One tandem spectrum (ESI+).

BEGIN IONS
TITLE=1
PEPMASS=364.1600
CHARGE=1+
55.0186 15 C3H3O+
69.0342 41 C4H5O+
79.0547 96 C6H7+
81.0340 12 C5H5O+
85.0289 53 C4H5O2+
91.0546 72 C7H7+
93.0702 100 C7H9+
95.0494 37 C6H7O+
95.0859 14 C7H11+
97.0284 17 C5H5O2+
103.0545 47 C8H7+
105.0701 30 C8H9+
107.0494 75 C7H7O+
119.0491 51 C8H7O+
121.0648 57 C8H9O+
131.0486 16 C9H7O+
137.0233 11 C7H5O3+
137.0596 26 C8H9O2+
147.0438 12 C9H7O2+
149.0596 54 C9H9O2+
163.0386 13 C9H7O3+
167.0701 91 C9H11O3+
END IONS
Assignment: Ion formula C15H26NO9+; adduct and structure open. (p = 1.00). Collision energy 27.5.

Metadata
Organism listed for the study: Alsophila spinulosa
MS platform: Q Exactive
Data set: Reference metabolome of Alsophila spinulosa, several tissues, redundant spectra removed
